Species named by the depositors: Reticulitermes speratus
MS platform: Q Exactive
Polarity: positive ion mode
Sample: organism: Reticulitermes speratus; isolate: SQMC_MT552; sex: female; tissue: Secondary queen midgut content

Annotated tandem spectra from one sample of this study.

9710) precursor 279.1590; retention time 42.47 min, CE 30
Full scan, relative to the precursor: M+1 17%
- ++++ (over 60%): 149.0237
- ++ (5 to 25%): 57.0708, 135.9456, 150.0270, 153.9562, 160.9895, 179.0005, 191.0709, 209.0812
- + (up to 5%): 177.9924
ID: Ion C16H23O4+, likely [M+H]+ of C16H22O4; structure open. Class: Benzene and substituted derivatives.
Fragment ions: 209.0812 = C11H13O4+ (loss of C5H10) | 191.0709 = C11H11O3+ (loss of C5H12O) | 149.0237 = C8H5O3+ (loss of C8H18O) | 57.0708 = C4H9+
Structure candidates for C16H22O4 [M+H]+, most likely first: Dibutyl phthalate, CCCCOC(=O)c1ccccc1C(=O)OCCCC 0.30 | Diisobutyl phthalate, CC(C)COC(=O)c1ccccc1C(=O)OCC(C)C 0.09 | not listed 0.61

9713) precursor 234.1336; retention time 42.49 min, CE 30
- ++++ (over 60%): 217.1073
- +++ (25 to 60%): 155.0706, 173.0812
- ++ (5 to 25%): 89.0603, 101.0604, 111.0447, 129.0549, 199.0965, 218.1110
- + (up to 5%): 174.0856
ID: Ion formula C10H20NO5+; adduct and structure open.
Fragment ions: 217.1073 = C10H17O5+ (loss of NH3) | 199.0965 = C10H15O4+ (loss of H2O + NH3) | 173.0812 = C8H13O4+ (loss of C2H7NO) | 155.0706 = C8H11O3+ (loss of C2H9NO2) | 129.0549 = C6H9O3+ (loss of C4H11NO2) | 111.0447 = C6H7O2+ (loss of C4H13NO3) | 101.0604 = C5H9O2+ (loss of C5H11NO3) | 89.0603 = C4H9O2+ (loss of C6H11NO3)

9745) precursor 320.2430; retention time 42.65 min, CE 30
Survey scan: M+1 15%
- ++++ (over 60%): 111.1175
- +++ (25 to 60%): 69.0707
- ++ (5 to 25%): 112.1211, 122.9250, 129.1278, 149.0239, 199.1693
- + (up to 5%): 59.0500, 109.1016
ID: Ion C16H34NO5+, likely [M+NH4]+ of C16H30O5; structure open.
Fragment ions: 199.1693 = C12H23O2+ (loss of C4H11NO3) | 129.1278 = C8H17O+ (loss of C8H17NO4) | 111.1175 = C8H15+ | 109.1016 = C8H13+ | 69.0707 = C5H9+ | 59.0500 = C3H7O+

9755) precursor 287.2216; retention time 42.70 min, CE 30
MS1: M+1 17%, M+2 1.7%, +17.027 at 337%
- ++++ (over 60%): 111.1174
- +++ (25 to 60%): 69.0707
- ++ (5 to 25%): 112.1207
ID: [M+H]+ of 2,2,4-Trimethyl-1,3-pentadienol diisobutyrate (C16H30O4); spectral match. CC(C)C(=O)OCC(C)(C)C(OC(=O)C(C)C)C(C)C. Belongs to Organic acids and derivatives / Carboxylic acids and derivatives.
Fragment ions: 111.1174 = C8H15+ (loss of C8H16O4) | 69.0707 = C5H9+

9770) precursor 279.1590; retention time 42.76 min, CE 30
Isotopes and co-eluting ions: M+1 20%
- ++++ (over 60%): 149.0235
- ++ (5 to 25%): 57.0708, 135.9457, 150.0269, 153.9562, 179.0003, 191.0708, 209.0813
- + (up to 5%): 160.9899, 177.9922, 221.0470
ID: Ion C16H23O4+, likely [M+H]+ of C16H22O4; structure open. Class: Benzene and substituted derivatives.
Fragment ions: 209.0813 = C11H13O4+ (loss of C5H10) | 191.0708 = C11H11O3+ (loss of C5H12O) | 149.0235 = C8H5O3+ (loss of C8H18O) | 57.0708 = C4H9+
Structure candidates for C16H22O4 [M+H]+, most likely first: Dibutyl phthalate, CCCCOC(=O)c1ccccc1C(=O)OCCCC 0.30 | Diisobutyl phthalate, CC(C)COC(=O)c1ccccc1C(=O)OCC(C)C 0.09 | not listed 0.61

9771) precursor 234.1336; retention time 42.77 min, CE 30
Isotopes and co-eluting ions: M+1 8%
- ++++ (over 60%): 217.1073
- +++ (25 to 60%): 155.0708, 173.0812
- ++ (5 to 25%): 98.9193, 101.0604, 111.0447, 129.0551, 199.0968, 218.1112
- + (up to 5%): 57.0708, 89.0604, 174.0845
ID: Ion formula C10H20NO5+; adduct and structure open.
Fragment ions: 217.1073 = C10H17O5+ (loss of NH3) | 199.0968 = C10H15O4+ (loss of H2O + NH3) | 173.0812 = C8H13O4+ (loss of C2H7NO) | 155.0708 = C8H11O3+ (loss of C2H9NO2) | 129.0551 = C6H9O3+ (loss of C4H11NO2) | 111.0447 = C6H7O2+ (loss of C4H13NO3) | 101.0604 = C5H9O2+ (loss of C5H11NO3) | 89.0604 = C4H9O2+ (loss of C6H11NO3) | 57.0708 = C4H9+ (loss of C6H11NO5)

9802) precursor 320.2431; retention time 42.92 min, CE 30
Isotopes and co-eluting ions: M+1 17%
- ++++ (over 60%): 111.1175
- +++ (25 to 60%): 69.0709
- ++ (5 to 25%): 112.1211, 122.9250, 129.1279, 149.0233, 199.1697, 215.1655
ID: Ion C16H34NO5+, likely [M+NH4]+ of C16H30O5; structure open.
Fragment ions: 215.1655 = C12H23O3+ (loss of C4H11NO2) | 199.1697 = C12H23O2+ (loss of C4H11NO3) | 129.1279 = C8H17O+ (loss of C8H17NO4) | 111.1175 = C8H15+ | 69.0709 = C5H9+

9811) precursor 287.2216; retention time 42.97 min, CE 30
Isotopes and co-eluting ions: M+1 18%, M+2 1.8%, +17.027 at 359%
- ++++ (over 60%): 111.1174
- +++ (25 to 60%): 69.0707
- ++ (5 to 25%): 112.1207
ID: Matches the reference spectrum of 2,2,4-Trimethyl-1,3-pentadienol diisobutyrate. Formula C16H30O4, ion [M+H]+, structure CC(C)C(=O)OCC(C)(C)C(OC(=O)C(C)C)C(C)C.
Fragment ions: 111.1174 = C8H15+ (loss of C8H16O4) | 69.0707 = C5H9+

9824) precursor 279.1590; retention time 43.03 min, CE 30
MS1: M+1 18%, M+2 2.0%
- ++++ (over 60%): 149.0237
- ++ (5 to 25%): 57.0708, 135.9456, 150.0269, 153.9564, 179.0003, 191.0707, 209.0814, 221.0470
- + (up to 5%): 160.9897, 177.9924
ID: Ion C16H23O4+, likely [M+H]+ of C16H22O4; structure open. Class: Benzene and substituted derivatives.
Fragment ions: 209.0814 = C11H13O4+ (loss of C5H10) | 191.0707 = C11H11O3+ (loss of C5H12O) | 149.0237 = C8H5O3+ (loss of C8H18O) | 57.0708 = C4H9+
Structure candidates for C16H22O4 [M+H]+, most likely first: Dibutyl phthalate, CCCCOC(=O)c1ccccc1C(=O)OCCCC 0.30 | Diisobutyl phthalate, CC(C)COC(=O)c1ccccc1C(=O)OCC(C)C 0.09 | not listed 0.61

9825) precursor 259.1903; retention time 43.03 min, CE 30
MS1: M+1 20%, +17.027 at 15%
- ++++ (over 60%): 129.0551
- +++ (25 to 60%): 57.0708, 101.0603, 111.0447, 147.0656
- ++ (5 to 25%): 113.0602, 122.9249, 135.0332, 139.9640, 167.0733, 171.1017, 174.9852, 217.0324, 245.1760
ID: Tentative: dibutyladipate (C14H26O4, [M+H]+), C(CCC(=O)OCCCC)CC(=O)OCCCC, or a close isomer.
Fragment ions: 147.0656 = C6H11O4+ (loss of C8H16) | 129.0551 = C6H9O3+ (loss of C8H18O) | 111.0447 = C6H7O2+ (loss of C8H20O2) | 101.0603 = C5H9O2+ (loss of C9H18O2) | 57.0708 = C4H9+

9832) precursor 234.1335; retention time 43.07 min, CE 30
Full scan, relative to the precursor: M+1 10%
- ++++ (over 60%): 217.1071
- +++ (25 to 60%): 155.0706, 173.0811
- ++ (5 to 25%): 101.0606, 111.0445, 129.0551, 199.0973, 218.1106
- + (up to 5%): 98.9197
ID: Ion formula C10H20NO5+; adduct and structure open.
Fragment ions: 217.1071 = C10H17O5+ (loss of NH3) | 199.0973 = C10H15O4+ (loss of H2O + NH3) | 173.0811 = C8H13O4+ (loss of C2H7NO) | 155.0706 = C8H11O3+ (loss of C2H9NO2) | 129.0551 = C6H9O3+ (loss of C4H11NO2) | 111.0445 = C6H7O2+ (loss of C4H13NO3) | 101.0606 = C5H9O2+ (loss of C5H11NO3)

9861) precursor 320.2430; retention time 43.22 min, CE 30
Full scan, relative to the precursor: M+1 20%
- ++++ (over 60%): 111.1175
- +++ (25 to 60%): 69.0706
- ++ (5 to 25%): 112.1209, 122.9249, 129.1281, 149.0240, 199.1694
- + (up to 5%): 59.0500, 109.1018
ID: Ion C16H34NO5+, likely [M+NH4]+ of C16H30O5; structure open.
Fragment ions: 199.1694 = C12H23O2+ (loss of C4H11NO3) | 129.1281 = C8H17O+ (loss of C8H17NO4) | 111.1175 = C8H15+ | 109.1018 = C8H13+ | 69.0706 = C5H9+ | 59.0500 = C3H7O+

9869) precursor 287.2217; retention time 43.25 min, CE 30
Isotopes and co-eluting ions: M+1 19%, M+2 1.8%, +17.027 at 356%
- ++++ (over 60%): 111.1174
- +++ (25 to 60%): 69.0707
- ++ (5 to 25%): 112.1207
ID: Neutral formula C16H30O4 ([M+H]+); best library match 2,2,4-Trimethyl-1,3-pentadienol diisobutyrate, SMILES CC(C)C(=O)OCC(C)(C)C(OC(=O)C(C)C)C(C)C. Stereochemistry is not determined. Belongs to Organic acids and derivatives > Carboxylic acids and derivatives.
Fragment ions: 111.1174 = C8H15+ (loss of C8H16O4) | 69.0707 = C5H9+

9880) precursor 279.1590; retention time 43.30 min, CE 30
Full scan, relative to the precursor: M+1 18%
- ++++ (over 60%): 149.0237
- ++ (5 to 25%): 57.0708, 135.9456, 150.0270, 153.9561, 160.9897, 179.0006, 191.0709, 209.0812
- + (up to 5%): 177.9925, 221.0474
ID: Ion C16H23O4+, likely [M+H]+ of C16H22O4; structure open. Class: Benzene and substituted derivatives.
Fragment ions: 209.0812 = C11H13O4+ (loss of C5H10) | 191.0709 = C11H11O3+ (loss of C5H12O) | 149.0237 = C8H5O3+ (loss of C8H18O) | 57.0708 = C4H9+
Structure candidates for C16H22O4 [M+H]+, most likely first: Dibutyl phthalate, CCCCOC(=O)c1ccccc1C(=O)OCCCC 0.30 | Diisobutyl phthalate, CC(C)COC(=O)c1ccccc1C(=O)OCC(C)C 0.09 | not listed 0.61

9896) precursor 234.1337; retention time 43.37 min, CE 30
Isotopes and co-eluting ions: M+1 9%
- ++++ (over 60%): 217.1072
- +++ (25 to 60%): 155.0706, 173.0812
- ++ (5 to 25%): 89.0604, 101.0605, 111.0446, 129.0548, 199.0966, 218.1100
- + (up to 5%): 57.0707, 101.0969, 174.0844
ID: Ion formula C10H20NO5+; adduct and structure open.
Fragment ions: 217.1072 = C10H17O5+ (loss of NH3) | 199.0966 = C10H15O4+ (loss of H2O + NH3) | 173.0812 = C8H13O4+ (loss of C2H7NO) | 155.0706 = C8H11O3+ (loss of C2H9NO2) | 129.0548 = C6H9O3+ (loss of C4H11NO2) | 111.0446 = C6H7O2+ (loss of C4H13NO3) | 101.0969 = C6H13O+ (loss of C4H7NO4) | 101.0605 = C5H9O2+ (loss of C5H11NO3) | 89.0604 = C4H9O2+ (loss of C6H11NO3) | 57.0707 = C4H9+ (loss of C6H11NO5)

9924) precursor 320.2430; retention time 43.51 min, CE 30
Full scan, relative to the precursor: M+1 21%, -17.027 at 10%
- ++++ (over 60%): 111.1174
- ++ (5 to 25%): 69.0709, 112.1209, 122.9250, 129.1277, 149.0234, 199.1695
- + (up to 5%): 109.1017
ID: Ion C16H34NO5+, likely [M+NH4]+ of C16H30O5; structure open.
Fragment ions: 199.1695 = C12H23O2+ (loss of C4H11NO3) | 129.1277 = C8H17O+ (loss of C8H17NO4) | 111.1174 = C8H15+ | 109.1017 = C8H13+ | 69.0709 = C5H9+

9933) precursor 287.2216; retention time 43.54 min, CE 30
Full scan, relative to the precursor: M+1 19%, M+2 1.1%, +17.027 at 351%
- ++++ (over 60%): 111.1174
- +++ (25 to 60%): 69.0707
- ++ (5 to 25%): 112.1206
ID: Neutral formula C16H30O4 ([M+H]+); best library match 2,2,4-Trimethyl-1,3-pentadienol diisobutyrate, SMILES CC(C)C(=O)OCC(C)(C)C(OC(=O)C(C)C)C(C)C.
Fragment ions: 111.1174 = C8H15+ (loss of C8H16O4) | 69.0707 = C5H9+

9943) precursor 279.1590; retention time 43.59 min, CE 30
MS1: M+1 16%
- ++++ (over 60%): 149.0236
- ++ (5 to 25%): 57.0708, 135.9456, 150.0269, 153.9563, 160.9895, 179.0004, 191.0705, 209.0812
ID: Ion C16H23O4+, likely [M+H]+ of C16H22O4; structure open. Class: Benzene and substituted derivatives.
Fragment ions: 209.0812 = C11H13O4+ (loss of C5H10) | 191.0705 = C11H11O3+ (loss of C5H12O) | 149.0236 = C8H5O3+ (loss of C8H18O) | 57.0708 = C4H9+
Structure candidates for C16H22O4 [M+H]+, most likely first: Dibutyl phthalate, CCCCOC(=O)c1ccccc1C(=O)OCCCC 0.30 | Diisobutyl phthalate, CC(C)COC(=O)c1ccccc1C(=O)OCC(C)C 0.09 | not listed 0.61

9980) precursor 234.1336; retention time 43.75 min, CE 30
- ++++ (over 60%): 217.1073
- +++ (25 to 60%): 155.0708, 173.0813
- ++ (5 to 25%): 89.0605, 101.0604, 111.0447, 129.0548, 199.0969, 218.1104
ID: Ion formula C10H20NO5+; adduct and structure open.
Fragment ions: 217.1073 = C10H17O5+ (loss of NH3) | 199.0969 = C10H15O4+ (loss of H2O + NH3) | 173.0813 = C8H13O4+ (loss of C2H7NO) | 155.0708 = C8H11O3+ (loss of C2H9NO2) | 129.0548 = C6H9O3+ (loss of C4H11NO2) | 111.0447 = C6H7O2+ (loss of C4H13NO3) | 101.0604 = C5H9O2+ (loss of C5H11NO3) | 89.0605 = C4H9O2+ (loss of C6H11NO3)

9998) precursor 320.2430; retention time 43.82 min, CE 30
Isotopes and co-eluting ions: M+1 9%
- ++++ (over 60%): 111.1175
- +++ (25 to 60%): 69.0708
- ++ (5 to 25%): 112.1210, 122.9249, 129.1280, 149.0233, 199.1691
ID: Ion C16H34NO5+, likely [M+NH4]+ of C16H30O5; structure open.
Fragment ions: 199.1691 = C12H23O2+ (loss of C4H11NO3) | 129.1280 = C8H17O+ (loss of C8H17NO4) | 111.1175 = C8H15+ | 69.0708 = C5H9+

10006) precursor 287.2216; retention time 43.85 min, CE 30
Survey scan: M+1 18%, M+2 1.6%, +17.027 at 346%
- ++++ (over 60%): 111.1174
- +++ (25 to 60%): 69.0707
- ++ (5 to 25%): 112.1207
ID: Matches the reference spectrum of 2,2,4-Trimethyl-1,3-pentadienol diisobutyrate. Formula C16H30O4, ion [M+H]+, structure CC(C)C(=O)OCC(C)(C)C(OC(=O)C(C)C)C(C)C.
Fragment ions: 111.1174 = C8H15+ (loss of C8H16O4) | 69.0707 = C5H9+

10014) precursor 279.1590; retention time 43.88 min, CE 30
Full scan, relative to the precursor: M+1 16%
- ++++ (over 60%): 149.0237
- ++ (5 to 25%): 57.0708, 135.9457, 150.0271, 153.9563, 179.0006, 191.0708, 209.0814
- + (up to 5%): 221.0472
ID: Ion C16H23O4+, likely [M+H]+ of C16H22O4; structure open. Class: Benzene and substituted derivatives.
Fragment ions: 209.0814 = C11H13O4+ (loss of C5H10) | 191.0708 = C11H11O3+ (loss of C5H12O) | 149.0237 = C8H5O3+ (loss of C8H18O) | 57.0708 = C4H9+
Structure candidates for C16H22O4 [M+H]+, most likely first: Dibutyl phthalate, CCCCOC(=O)c1ccccc1C(=O)OCCCC 0.30 | Diisobutyl phthalate, CC(C)COC(=O)c1ccccc1C(=O)OCC(C)C 0.09 | not listed 0.61

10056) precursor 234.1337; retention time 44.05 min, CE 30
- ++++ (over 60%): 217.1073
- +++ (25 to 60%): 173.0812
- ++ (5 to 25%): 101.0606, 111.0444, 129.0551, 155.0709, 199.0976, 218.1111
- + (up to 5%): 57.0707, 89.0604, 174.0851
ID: Ion formula C10H20NO5+; adduct and structure open.
Fragment ions: 217.1073 = C10H17O5+ (loss of NH3) | 199.0976 = C10H15O4+ (loss of H2O + NH3) | 173.0812 = C8H13O4+ (loss of C2H7NO) | 155.0709 = C8H11O3+ (loss of C2H9NO2) | 129.0551 = C6H9O3+ (loss of C4H11NO2) | 111.0444 = C6H7O2+ (loss of C4H13NO3) | 101.0606 = C5H9O2+ (loss of C5H11NO3) | 89.0604 = C4H9O2+ (loss of C6H11NO3) | 57.0707 = C4H9+ (loss of C6H11NO5)

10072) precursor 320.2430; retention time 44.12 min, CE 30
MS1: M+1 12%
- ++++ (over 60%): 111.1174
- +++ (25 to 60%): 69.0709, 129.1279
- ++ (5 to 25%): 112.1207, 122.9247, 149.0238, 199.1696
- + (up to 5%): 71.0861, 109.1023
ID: Ion C16H34NO5+, likely [M+NH4]+ of C16H30O5; structure open.
Fragment ions: 199.1696 = C12H23O2+ (loss of C4H11NO3) | 129.1279 = C8H17O+ (loss of C8H17NO4) | 111.1174 = C8H15+ | 109.1023 = C8H13+ | 71.0861 = C5H11+ | 69.0709 = C5H9+

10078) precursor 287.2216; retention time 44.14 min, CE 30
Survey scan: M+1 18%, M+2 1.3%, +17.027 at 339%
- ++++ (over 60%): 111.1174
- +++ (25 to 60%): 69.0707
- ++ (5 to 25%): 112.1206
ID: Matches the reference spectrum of 2,2,4-Trimethyl-1,3-pentadienol diisobutyrate. Formula C16H30O4, ion [M+H]+, structure CC(C)C(=O)OCC(C)(C)C(OC(=O)C(C)C)C(C)C. Class: Carboxylic acids and derivatives.
Fragment ions: 111.1174 = C8H15+ (loss of C8H16O4) | 69.0707 = C5H9+

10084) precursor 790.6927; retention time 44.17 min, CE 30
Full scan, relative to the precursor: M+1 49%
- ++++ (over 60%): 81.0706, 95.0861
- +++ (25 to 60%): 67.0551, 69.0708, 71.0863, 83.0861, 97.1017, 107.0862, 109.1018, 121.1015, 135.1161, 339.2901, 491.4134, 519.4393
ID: Ion C49H92NO6+, likely [M+NH4]+ of C49H88O6; structure open. Class: Glycerolipids.
Fragment ions: 339.2901 = C21H39O3+ | 121.1015 = C9H13+ | 109.1018 = C8H13+ | 107.0862 = C8H11+ | 97.1017 = C7H13+ | 95.0861 = C7H11+ | 83.0861 = C6H11+ | 81.0706 = C6H9+ | 71.0863 = C5H11+ | 69.0708 = C5H9+ | 67.0551 = C5H7+

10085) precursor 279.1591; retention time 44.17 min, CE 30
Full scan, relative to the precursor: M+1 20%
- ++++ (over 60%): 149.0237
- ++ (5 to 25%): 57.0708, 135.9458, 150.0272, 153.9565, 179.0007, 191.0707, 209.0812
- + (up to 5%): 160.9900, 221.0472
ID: Ion C16H23O4+, likely [M+H]+ of C16H22O4; structure open. Class: Benzene and substituted derivatives.
Fragment ions: 209.0812 = C11H13O4+ (loss of C5H10) | 191.0707 = C11H11O3+ (loss of C5H12O) | 149.0237 = C8H5O3+ (loss of C8H18O) | 57.0708 = C4H9+
Structure candidates for C16H22O4 [M+H]+, most likely first: Dibutyl phthalate, CCCCOC(=O)c1ccccc1C(=O)OCCCC 0.30 | Diisobutyl phthalate, CC(C)COC(=O)c1ccccc1C(=O)OCC(C)C 0.09 | not listed 0.61

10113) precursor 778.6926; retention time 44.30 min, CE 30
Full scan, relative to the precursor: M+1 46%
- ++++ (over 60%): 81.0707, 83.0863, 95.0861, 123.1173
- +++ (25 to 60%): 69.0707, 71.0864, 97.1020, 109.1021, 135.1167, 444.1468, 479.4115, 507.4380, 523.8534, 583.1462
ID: Best ion formula, uncertain: C48H92NO6+.
Fragment ions: 479.4115 = C30H55O4+ | 135.1167 = C10H15+ | 123.1173 = C9H15+ | 109.1021 = C8H13+ | 97.1020 = C7H13+ | 95.0861 = C7H11+ | 83.0863 = C6H11+ | 81.0707 = C6H9+ | 71.0864 = C5H11+ | 69.0707 = C5H9+

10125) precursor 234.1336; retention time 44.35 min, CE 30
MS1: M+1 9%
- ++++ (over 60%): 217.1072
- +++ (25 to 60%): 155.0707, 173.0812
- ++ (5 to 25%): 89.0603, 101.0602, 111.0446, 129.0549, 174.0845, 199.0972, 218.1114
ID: Ion formula C10H20NO5+; adduct and structure open.
Fragment ions: 217.1072 = C10H17O5+ (loss of NH3) | 199.0972 = C10H15O4+ (loss of H2O + NH3) | 173.0812 = C8H13O4+ (loss of C2H7NO) | 155.0707 = C8H11O3+ (loss of C2H9NO2) | 129.0549 = C6H9O3+ (loss of C4H11NO2) | 111.0446 = C6H7O2+ (loss of C4H13NO3) | 101.0602 = C5H9O2+ (loss of C5H11NO3) | 89.0603 = C4H9O2+ (loss of C6H11NO3)

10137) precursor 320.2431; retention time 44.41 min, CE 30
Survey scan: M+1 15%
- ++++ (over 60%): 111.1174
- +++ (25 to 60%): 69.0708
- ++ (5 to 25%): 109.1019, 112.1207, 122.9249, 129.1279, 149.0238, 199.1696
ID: Ion C16H34NO5+, likely [M+NH4]+ of C16H30O5; structure open.
Fragment ions: 199.1696 = C12H23O2+ (loss of C4H11NO3) | 129.1279 = C8H17O+ (loss of C8H17NO4) | 111.1174 = C8H15+ | 109.1019 = C8H13+ | 69.0708 = C5H9+

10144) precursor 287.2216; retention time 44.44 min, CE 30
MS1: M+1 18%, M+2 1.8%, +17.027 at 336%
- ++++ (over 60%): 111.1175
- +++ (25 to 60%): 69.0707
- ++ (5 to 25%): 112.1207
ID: Putatively 2,2,4-Trimethyl-1,3-pentadienol diisobutyrate (C16H30O4, [M+H]+): CC(C)C(=O)OCC(C)(C)C(OC(=O)C(C)C)C(C)C. Class: Carboxylic acids and derivatives.
Fragment ions: 111.1175 = C8H15+ (loss of C8H16O4) | 69.0707 = C5H9+

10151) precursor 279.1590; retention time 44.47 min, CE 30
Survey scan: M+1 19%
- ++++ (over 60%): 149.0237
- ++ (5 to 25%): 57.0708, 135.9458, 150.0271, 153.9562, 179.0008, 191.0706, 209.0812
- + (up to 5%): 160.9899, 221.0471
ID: Ion C16H23O4+, likely [M+H]+ of C16H22O4; structure open. Class: Benzene and substituted derivatives.
Fragment ions: 209.0812 = C11H13O4+ (loss of C5H10) | 191.0706 = C11H11O3+ (loss of C5H12O) | 149.0237 = C8H5O3+ (loss of C8H18O) | 57.0708 = C4H9+
Structure candidates for C16H22O4 [M+H]+, most likely first: Dibutyl phthalate, CCCCOC(=O)c1ccccc1C(=O)OCCCC 0.30 | Diisobutyl phthalate, CC(C)COC(=O)c1ccccc1C(=O)OCC(C)C 0.09 | not listed 0.61

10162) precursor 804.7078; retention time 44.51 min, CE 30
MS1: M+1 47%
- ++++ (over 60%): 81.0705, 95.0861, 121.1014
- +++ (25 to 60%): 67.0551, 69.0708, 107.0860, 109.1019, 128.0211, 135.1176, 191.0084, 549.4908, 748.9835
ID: Ion C50H94NO6+, likely [M+NH4]+ of C50H90O6; structure open. Class: Glycerolipids.
Fragment ions: 549.4908 = C35H65O4+ | 135.1176 = C10H15+ | 121.1014 = C9H13+ | 109.1019 = C8H13+ | 107.0860 = C8H11+ | 95.0861 = C7H11+ | 81.0705 = C6H9+ | 69.0708 = C5H9+ | 67.0551 = C5H7+
